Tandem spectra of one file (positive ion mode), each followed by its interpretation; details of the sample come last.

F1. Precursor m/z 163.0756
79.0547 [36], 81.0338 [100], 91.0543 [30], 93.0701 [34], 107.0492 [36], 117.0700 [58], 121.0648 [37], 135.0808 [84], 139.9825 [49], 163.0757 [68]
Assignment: Ion formula C10H11O2+; adduct and structure open. (p = 1.00). tR 3.3 min.
Peak formulas, by exact mass: 79.0547 C6H7+ (loss of C4H4O2); 81.0338 C5H5O+ (loss of C5H6O); 91.0543 C7H7+ (loss of C3H4O2); 93.0701 C7H9+ (loss of C3H2O2); 107.0492 C7H7O+ (loss of C3H4O); 117.0700 C9H9+ (loss of CH2O2); 121.0648 C8H9O+ (loss of C2H2O); 135.0808 C9H11O+ (loss of CO); 163.0757 precursor

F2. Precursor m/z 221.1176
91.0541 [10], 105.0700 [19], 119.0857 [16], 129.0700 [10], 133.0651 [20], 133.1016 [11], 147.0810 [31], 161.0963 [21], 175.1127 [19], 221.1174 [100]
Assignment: Ion formula C13H17O3+; adduct and structure open. (p = 0.99). tR 3.3 min.
Peak formulas, by exact mass: 91.0541 C7H7+; 105.0700 C8H9+; 119.0857 C9H11+; 129.0700 C10H9+ (loss of C3H8O3); 133.0651 C9H9O+ (loss of C4H8O2); 133.1016 C10H13+ (loss of C3H4O3); 147.0810 C10H11O+ (loss of C3H6O2); 161.0963 C11H13O+ (loss of C2H4O2); 175.1127 C12H15O+ (loss of CH2O2); 221.1174 precursor

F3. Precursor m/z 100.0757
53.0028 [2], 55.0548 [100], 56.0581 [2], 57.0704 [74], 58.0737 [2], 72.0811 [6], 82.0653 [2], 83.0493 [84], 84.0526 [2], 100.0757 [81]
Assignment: Ion formula C5H10NO+; adduct and structure open. (p = 1.00). tR 3.4 min.
Peak formulas, by exact mass: 55.0548 C4H7+ (loss of CH3NO); 57.0704 C4H9+ (loss of HNCO); 72.0811 C4H10N+ (loss of CO); 83.0493 C5H7O+ (loss of NH3); 100.0757 precursor

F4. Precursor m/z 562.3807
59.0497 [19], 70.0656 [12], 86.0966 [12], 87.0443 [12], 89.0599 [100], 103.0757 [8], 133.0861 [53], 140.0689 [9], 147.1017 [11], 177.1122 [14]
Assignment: Likely formula C25H52O12 ([M+NH4]+, ion C25H56NO12+). Class: Organooxygen compounds. (p = 0.97). tR 3.4 min.
Possible structures for C25H52O12 [M+NH4]+ (probability): 0.06 CC(C)OCCOCCOCCOCCOCCOCCOCCOCCOCCOCCOCCO; 0.05 CCOCCOCCOCCOCCOCCOCCOCCOCCOCCOCCOCCOC; 0.04 CC(COCCOCCOCCOCCOCCO)OCC(C)OCC(C)OCCOCCOCCO (in silico); 0.85 not listed
Peak formulas, by exact mass: 59.0497 C3H7O+; 87.0443 C4H7O2+; 89.0599 C4H9O2+; 103.0757 C5H11O2+; 133.0861 C6H13O3+; 147.1017 C7H15O3+; 177.1122 C8H17O4+

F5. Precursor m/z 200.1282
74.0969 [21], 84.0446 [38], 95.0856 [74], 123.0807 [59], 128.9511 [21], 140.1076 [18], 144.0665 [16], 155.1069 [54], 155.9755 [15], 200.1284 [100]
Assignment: Ion formula C10H18NO3+; adduct and structure open. (p = 0.97). tR 3.5 min.
Peak formulas, by exact mass: 74.0969 C4H12N+; 84.0446 C4H6NO+; 95.0856 C7H11+; 123.0807 C8H11O+ (loss of C2H7NO2); 140.1076 C8H14NO+ (loss of C2H4O2); 144.0665 C6H10NO3+ (loss of C4H8); 155.1069 C9H15O2+ (loss of CH3NO); 200.1284 precursor

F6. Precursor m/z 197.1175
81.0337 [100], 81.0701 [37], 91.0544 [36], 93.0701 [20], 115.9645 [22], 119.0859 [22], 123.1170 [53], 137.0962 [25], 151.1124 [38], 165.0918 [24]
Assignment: Likely formula C11H16O3 ([M+H]+, ion C11H17O3+). (p = 0.87). tR 3.5 min.
Possible structures for C11H16O3 [M+H]+ (probability): 0.15 7-(furan-2-yl)heptanoic acid, O=C(O)CCCCCCc1ccco1 (in silico); 0.85 not listed
Peak formulas, by exact mass: 81.0337 C5H5O+; 81.0701 C6H9+; 91.0544 C7H7+; 93.0701 C7H9+; 119.0859 C9H11+ (loss of C2H6O3); 123.1170 C9H15+ (loss of C2H2O3); 137.0962 C9H13O+ (loss of C2H4O2); 151.1124 C10H15O+ (loss of CH2O2); 165.0918 C10H13O2+ (loss of CH4O)

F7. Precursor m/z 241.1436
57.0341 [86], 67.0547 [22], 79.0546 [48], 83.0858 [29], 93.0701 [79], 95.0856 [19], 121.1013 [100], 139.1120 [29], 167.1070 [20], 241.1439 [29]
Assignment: Ion formula C13H21O4+; adduct and structure open. (p = 0.99). tR 3.5 min.
Peak formulas, by exact mass: 57.0341 C3H5O+; 67.0547 C5H7+; 79.0546 C6H7+; 83.0858 C6H11+; 93.0701 C7H9+; 95.0856 C7H11+; 121.1013 C9H13+; 139.1120 C9H15O+; 167.1070 C10H15O2+ (loss of C3H6O2); 241.1439 precursor

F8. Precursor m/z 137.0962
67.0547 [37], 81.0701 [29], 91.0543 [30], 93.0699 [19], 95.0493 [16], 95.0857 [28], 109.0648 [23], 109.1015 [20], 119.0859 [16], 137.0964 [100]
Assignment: Ion formula C9H13O+; adduct and structure open. (p = 1.00) Possibly an in-source product of F6. tR 3.5 min.
Peak formulas, by exact mass: 67.0547 C5H7+ (loss of C4H6O); 81.0701 C6H9+ (loss of C3H4O); 91.0543 C7H7+ (loss of C2H6O); 93.0699 C7H9+ (loss of C2H4O); 95.0493 C6H7O+ (loss of C3H6); 95.0857 C7H11+ (loss of C2H2O); 109.0648 C7H9O+ (loss of C2H4); 109.1015 C8H13+ (loss of CO); 119.0859 C9H11+ (loss of H2O); 137.0964 precursor

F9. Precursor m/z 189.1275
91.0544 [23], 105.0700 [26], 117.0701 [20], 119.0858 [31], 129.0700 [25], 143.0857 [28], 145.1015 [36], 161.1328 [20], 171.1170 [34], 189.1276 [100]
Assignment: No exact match. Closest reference: Dihydrojasmonic Acid, CCCCCC1C(=O)CCC1CC(=O)O ([M+H-2H2O]+ 177.1274), shifted by +12.0000 (+C). Ion formula C13H17O+. Treat the relationship as a lead only. tR 3.6 min.
Peak formulas, by exact mass: 91.0544 C7H7+ (loss of C6H10O); 105.0700 C8H9+ (loss of C5H8O); 117.0701 C9H9+ (loss of C4H8O); 119.0858 C9H11+ (loss of C4H6O); 129.0700 C10H9+ (loss of C3H8O); 143.0857 C11H11+ (loss of C2H6O); 145.1015 C11H13+ (loss of C2H4O); 161.1328 C12H17+ (loss of CO); 171.1170 C13H15+ (loss of H2O); 189.1276 precursor

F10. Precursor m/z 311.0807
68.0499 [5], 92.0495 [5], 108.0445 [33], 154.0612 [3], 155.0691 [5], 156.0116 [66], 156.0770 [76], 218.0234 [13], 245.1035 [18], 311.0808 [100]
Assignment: Sulfadimethoxine, C12H14N4O4S, [M+H]+, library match (level 2). SMILES COc1cc(NS(=O)(=O)c2ccc(N)cc2)nc(OC)n1 Could also be Sulfadoxine (COc1ncnc(NS(=O)(=O)c2ccc(N)cc2)c1OC). Belongs to Benzenoids > Benzene and substituted derivatives. tR 3.6 min.
Peak formulas, by exact mass: 92.0495 C6H6N+; 108.0445 C6H6NO+; 154.0612 C6H8N3O2+; 156.0116 C6H6NO2S+; 156.0770 C6H10N3O2+; 218.0234 C6H8N3O4S+ (loss of C6H7N); 245.1035 C12H13N4O2+ (loss of H2O2S); 311.0808 precursor

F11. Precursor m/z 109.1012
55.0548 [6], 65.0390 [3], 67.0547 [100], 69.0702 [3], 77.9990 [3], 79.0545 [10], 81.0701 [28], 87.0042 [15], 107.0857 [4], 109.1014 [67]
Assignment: Ion formula C8H13+; adduct and structure open. (p = 1.00). tR 3.7 min.
Peak formulas, by exact mass: 55.0548 C4H7+ (loss of C4H6); 67.0547 C5H7+ (loss of C3H6); 79.0545 C6H7+ (loss of C2H6); 81.0701 C6H9+ (loss of C2H4); 109.1014 precursor

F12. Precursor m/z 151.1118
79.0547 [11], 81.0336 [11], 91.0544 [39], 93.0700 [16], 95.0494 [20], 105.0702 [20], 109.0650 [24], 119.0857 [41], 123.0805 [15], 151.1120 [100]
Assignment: Ion formula C10H15O+; adduct and structure open. (p = 1.00). tR 3.7 min.
Peak formulas, by exact mass: 79.0547 C6H7+ (loss of C4H8O); 81.0336 C5H5O+ (loss of C5H10); 91.0544 C7H7+ (loss of C3H8O); 93.0700 C7H9+ (loss of C3H6O); 95.0494 C6H7O+ (loss of C4H8); 105.0702 C8H9+ (loss of C2H6O); 109.0650 C7H9O+ (loss of C3H6); 119.0857 C9H11+ (loss of CH4O); 123.0805 C8H11O+ (loss of C2H4); 151.1120 precursor

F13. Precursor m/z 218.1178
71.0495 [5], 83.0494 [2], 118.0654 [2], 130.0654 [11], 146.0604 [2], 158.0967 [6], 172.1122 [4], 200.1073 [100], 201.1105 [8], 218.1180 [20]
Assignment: Likely formula C13H15NO2 ([M+H]+, ion C13H16NO2+). (p = 0.98). tR 3.8 min.
Possible structures for C13H15NO2 [M+H]+ (probability): 0.15 4-(1H-indol-3-yl)-3-methylbutanoic acid, CC(CC(=O)O)Cc1c[nH]c2ccccc12; 0.11 1-hydroxy-1-(1H-indol-3-yl)-3-methylbutan-2-one, CC(C)C(=O)C(O)c1c[nH]c2ccccc12; 0.74 not listed
Peak formulas, by exact mass: 71.0495 C4H7O+; 130.0654 C9H8N+ (loss of C4H8O2); 158.0967 C11H12N+ (loss of C2H4O2); 200.1073 C13H14NO+ (loss of H2O); 218.1180 precursor

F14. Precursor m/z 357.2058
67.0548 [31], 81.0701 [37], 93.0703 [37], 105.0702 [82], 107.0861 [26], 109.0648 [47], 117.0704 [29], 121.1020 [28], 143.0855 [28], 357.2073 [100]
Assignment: Ion formula C22H29O4+; adduct and structure open. (p = 0.99). tR 3.8 min.
Peak formulas, by exact mass: 67.0548 C5H7+; 81.0701 C6H9+; 93.0703 C7H9+; 105.0702 C8H9+; 107.0861 C8H11+; 109.0648 C7H9O+; 117.0704 C9H9+; 121.1020 C9H13+; 143.0855 C11H11+; 357.2073 precursor

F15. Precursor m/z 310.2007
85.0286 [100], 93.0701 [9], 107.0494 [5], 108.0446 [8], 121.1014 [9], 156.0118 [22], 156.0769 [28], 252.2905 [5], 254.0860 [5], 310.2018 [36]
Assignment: Ion formula C17H28NO4+; adduct and structure open. Class: Fatty Acyls. (p = 0.94). tR 3.9 min.
Peak formulas, by exact mass: 85.0286 C4H5O2+; 93.0701 C7H9+; 107.0494 C7H7O+; 108.0446 C6H6NO+; 121.1014 C9H13+; 310.2018 precursor

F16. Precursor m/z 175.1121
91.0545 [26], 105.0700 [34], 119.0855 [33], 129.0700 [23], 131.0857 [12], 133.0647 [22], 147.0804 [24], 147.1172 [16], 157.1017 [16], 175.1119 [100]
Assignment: Ion formula C12H15O+; adduct and structure open. (p = 1.00). tR 3.9 min.
Peak formulas, by exact mass: 91.0545 C7H7+ (loss of C5H8O); 105.0700 C8H9+ (loss of C4H6O); 119.0855 C9H11+ (loss of C3H4O); 129.0700 C10H9+ (loss of C2H6O); 131.0857 C10H11+ (loss of C2H4O); 133.0647 C9H9O+ (loss of C3H6); 147.0804 C10H11O+ (loss of C2H4); 147.1172 C11H15+ (loss of CO); 157.1017 C12H13+ (loss of H2O); 175.1119 precursor

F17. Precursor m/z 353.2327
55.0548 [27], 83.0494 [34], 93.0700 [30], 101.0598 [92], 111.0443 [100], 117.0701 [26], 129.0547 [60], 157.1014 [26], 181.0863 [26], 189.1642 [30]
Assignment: Ion formula C20H33O5+; adduct and structure open. (p = 1.00). tR 3.9 min.
Peak formulas, by exact mass: 55.0548 C4H7+; 83.0494 C5H7O+; 93.0700 C7H9+; 101.0598 C5H9O2+; 111.0443 C6H7O2+; 117.0701 C9H9+; 129.0547 C6H9O3+; 157.1014 C12H13+; 181.0863 C10H13O3+; 189.1642 C14H21+

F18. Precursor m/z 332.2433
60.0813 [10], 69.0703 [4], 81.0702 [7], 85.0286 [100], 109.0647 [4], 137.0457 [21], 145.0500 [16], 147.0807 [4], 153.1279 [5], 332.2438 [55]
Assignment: [M+H]+ of CAR 10:0;O, C17H33NO5 (rule-based lipid annotation). Only the carbons, unsaturation and extra oxygens of the chain are known. tR 3.9 min.
Peak formulas, by exact mass: 60.0813 C3H10N+; 81.0702 C6H9+; 85.0286 C4H5O2+; 145.0500 C6H9O4+; 153.1279 C10H17O+; 332.2438 precursor

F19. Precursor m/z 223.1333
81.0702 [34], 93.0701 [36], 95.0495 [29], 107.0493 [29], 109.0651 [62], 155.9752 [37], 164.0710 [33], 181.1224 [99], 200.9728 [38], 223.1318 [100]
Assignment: Ion formula C13H19O3+; adduct and structure open. (p = 0.99). tR 3.9 min.
Peak formulas, by exact mass: 81.0702 C6H9+; 93.0701 C7H9+; 95.0495 C6H7O+; 107.0493 C7H7O+; 109.0651 C7H9O+; 181.1224 C11H17O2+ (loss of C2H2O); 223.1318 precursor

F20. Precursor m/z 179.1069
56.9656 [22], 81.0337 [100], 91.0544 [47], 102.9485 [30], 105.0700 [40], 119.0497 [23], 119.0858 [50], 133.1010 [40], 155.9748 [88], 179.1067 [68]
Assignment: Ion formula C11H15O2+; adduct and structure open. (p = 0.96). tR 4.0 min.
Peak formulas, by exact mass: 81.0337 C5H5O+ (loss of C6H10O); 91.0544 C7H7+ (loss of C4H8O2); 105.0700 C8H9+ (loss of C3H6O2); 119.0497 C8H7O+ (loss of C3H8O); 119.0858 C9H11+ (loss of C2H4O2); 133.1010 C10H13+ (loss of CH2O2); 179.1067 precursor

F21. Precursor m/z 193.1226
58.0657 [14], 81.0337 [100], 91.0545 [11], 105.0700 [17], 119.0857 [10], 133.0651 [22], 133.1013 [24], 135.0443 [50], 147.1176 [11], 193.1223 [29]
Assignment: Ion formula C12H17O2+; adduct and structure open. (p = 0.98). tR 4.0 min.
Peak formulas, by exact mass: 81.0337 C5H5O+; 91.0545 C7H7+; 105.0700 C8H9+ (loss of C4H8O2); 119.0857 C9H11+ (loss of C3H6O2); 133.0651 C9H9O+ (loss of C3H8O); 133.1013 C10H13+ (loss of C2H4O2); 135.0443 C8H7O2+ (loss of C4H10); 147.1176 C11H15+ (loss of CH2O2); 193.1223 precursor

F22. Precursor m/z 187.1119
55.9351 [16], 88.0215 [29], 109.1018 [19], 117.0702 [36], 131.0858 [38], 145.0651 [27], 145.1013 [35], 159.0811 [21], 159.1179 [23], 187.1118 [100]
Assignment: Ion formula C13H15O+; adduct and structure open. (p = 0.99). tR 4.1 min.
Peak formulas, by exact mass: 117.0702 C9H9+ (loss of C4H6O); 131.0858 C10H11+ (loss of C3H4O); 145.0651 C10H9O+ (loss of C3H6); 145.1013 C11H13+ (loss of C2H2O); 159.0811 C11H11O+ (loss of C2H4); 159.1179 C12H15+ (loss of CO); 187.1118 precursor

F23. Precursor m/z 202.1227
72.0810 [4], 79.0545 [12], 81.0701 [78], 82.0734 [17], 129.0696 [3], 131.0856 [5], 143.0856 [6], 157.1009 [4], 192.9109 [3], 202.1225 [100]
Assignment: Ion formula C13H16NO+; adduct and structure open. (p = 0.97). tR 4.1 min.
Peak formulas, by exact mass: 72.0810 C4H10N+; 79.0545 C6H7+; 81.0701 C6H9+; 131.0856 C10H11+ (loss of C3H5NO); 143.0856 C11H11+ (loss of C2H5NO); 157.1009 C12H13+ (loss of CH3NO); 202.1225 precursor

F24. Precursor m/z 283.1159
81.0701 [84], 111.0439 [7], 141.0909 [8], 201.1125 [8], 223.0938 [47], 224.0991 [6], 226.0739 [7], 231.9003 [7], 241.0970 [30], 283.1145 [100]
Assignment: Likely formula C12H20O6 ([M+Na]+, ion C12H20NaO6+). Class: Carboxylic acids and derivatives. (p = 0.95). tR 4.1 min.
Possible structures for C12H20O6 [M+Na]+ (probability): 0.12 2,2-bis(acetyloxymethyl)butyl acetate, CCC(COC(C)=O)(COC(C)=O)COC(C)=O; 0.11 4,6-diacetyloxyhexyl acetate, CC(=O)OCCCC(CCOC(C)=O)OC(C)=O; 0.03 4,5-diacetyloxyhexyl acetate, CC(=O)OCCCC(OC(C)=O)C(C)OC(C)=O; 0.74 not listed
Peak formulas, by exact mass: 81.0701 C6H9+; 111.0439 C6H7O2+; 141.0909 C8H13O2+; 201.1125 C10H17O4+ (loss of C2H3NaO2); 223.0938 C10H16NaO4+ (loss of C2H4O2); 283.1145 precursor

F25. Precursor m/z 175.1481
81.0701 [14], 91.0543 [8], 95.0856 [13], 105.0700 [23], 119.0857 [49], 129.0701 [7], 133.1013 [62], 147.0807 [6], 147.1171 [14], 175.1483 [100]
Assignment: Ion formula C13H19+; adduct and structure open. (p = 1.00). tR 4.1 min.
Possible structures for C13H20O [M+H-H2O]+ (probability): 0.12 2,5,5-trimethyl-1,3,6,7-tetrahydronaphthalen-2-ol, CC1(O)CC=C2C(=CCCC2(C)C)C1; 0.03 CC1=CC2=CC(O)CC(C)(C)C2CC1 (in silico); 0.85 not listed
Peak formulas, by exact mass: 81.0701 C6H9+ (loss of C7H10); 91.0543 C7H7+ (loss of C6H12); 95.0856 C7H11+ (loss of C6H8); 105.0700 C8H9+ (loss of C5H10); 119.0857 C9H11+ (loss of C4H8); 133.1013 C10H13+ (loss of C3H6); 147.1171 C11H15+ (loss of C2H4); 175.1483 precursor

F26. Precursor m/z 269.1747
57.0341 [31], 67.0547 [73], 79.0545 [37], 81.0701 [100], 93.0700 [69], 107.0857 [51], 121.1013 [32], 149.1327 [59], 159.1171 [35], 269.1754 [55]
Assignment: Ion formula C15H25O4+; adduct and structure open. (p = 1.00). tR 4.1 min.
Peak formulas, by exact mass: 57.0341 C3H5O+; 67.0547 C5H7+; 79.0545 C6H7+; 81.0701 C6H9+; 93.0700 C7H9+; 107.0857 C8H11+; 121.1013 C9H13+; 149.1327 C11H17+; 159.1171 C12H15+; 269.1754 precursor

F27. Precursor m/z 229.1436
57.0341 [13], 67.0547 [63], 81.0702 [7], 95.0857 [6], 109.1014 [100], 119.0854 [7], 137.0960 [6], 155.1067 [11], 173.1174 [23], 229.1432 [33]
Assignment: Likely formula C12H20O4 ([M+H]+, ion C12H21O4+). (p = 0.96). tR 4.1 min.
Peak formulas, by exact mass: 57.0341 C3H5O+; 67.0547 C5H7+; 81.0702 C6H9+; 95.0857 C7H11+; 109.1014 C8H13+; 119.0854 C9H11+; 137.0960 C9H13O+ (loss of C3H8O3); 155.1067 C9H15O2+ (loss of C3H6O2); 173.1174 C9H17O3+ (loss of C3H4O); 229.1432 precursor

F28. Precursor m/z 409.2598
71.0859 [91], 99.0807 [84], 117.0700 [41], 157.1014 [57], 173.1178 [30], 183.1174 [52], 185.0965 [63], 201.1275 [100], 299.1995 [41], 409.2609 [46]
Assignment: Ion formula C23H37O6+; adduct and structure open. Class: Fatty Acyls. (p = 1.00). tR 4.2 min.
Peak formulas, by exact mass: 71.0859 C5H11+; 99.0807 C6H11O+; 117.0700 C9H9+; 157.1014 C12H13+; 173.1178 C9H17O3+; 183.1174 C14H15+; 185.0965 C13H13O+; 201.1275 C14H17O+; 409.2609 precursor

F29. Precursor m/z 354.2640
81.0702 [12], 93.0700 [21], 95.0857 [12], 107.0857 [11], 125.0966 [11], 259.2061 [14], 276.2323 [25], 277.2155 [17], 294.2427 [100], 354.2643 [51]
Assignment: Ion formula C20H36NO4+; adduct and structure open. (p = 1.00). tR 4.2 min.
Peak formulas, by exact mass: 81.0702 C6H9+; 93.0700 C7H9+; 95.0857 C7H11+; 107.0857 C8H11+; 125.0966 C8H13O+; 259.2061 C18H27O+ (loss of C2H9NO3); 276.2323 C18H30NO+ (loss of C2H6O3); 277.2155 C18H29O2+ (loss of C2H7NO2); 294.2427 C18H32NO2+ (loss of C2H4O2); 354.2643 precursor

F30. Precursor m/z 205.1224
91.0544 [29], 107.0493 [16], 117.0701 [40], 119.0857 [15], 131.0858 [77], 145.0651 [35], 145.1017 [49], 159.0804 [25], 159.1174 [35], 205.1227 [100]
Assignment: Ion formula C13H17O2+; adduct and structure open. (p = 1.00). tR 4.2 min.
Peak formulas, by exact mass: 91.0544 C7H7+; 107.0493 C7H7O+ (loss of C6H10O); 117.0701 C9H9+ (loss of C4H8O2); 119.0857 C9H11+ (loss of C4H6O2); 131.0858 C10H11+ (loss of C3H6O2); 145.0651 C10H9O+ (loss of C3H8O); 145.1017 C11H13+ (loss of C2H4O2); 159.0804 C11H11O+ (loss of C2H6O); 159.1174 C12H15+ (loss of CH2O2); 205.1227 precursor

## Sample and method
Organism or sample type: Mus musculus
Instrument: Q Exactive
Preparation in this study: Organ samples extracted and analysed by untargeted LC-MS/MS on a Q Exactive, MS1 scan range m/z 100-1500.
Material: heart
Sex: female
Dataset: ABX 3D Mouse Plates 22-28
Keywords: 3DMouse
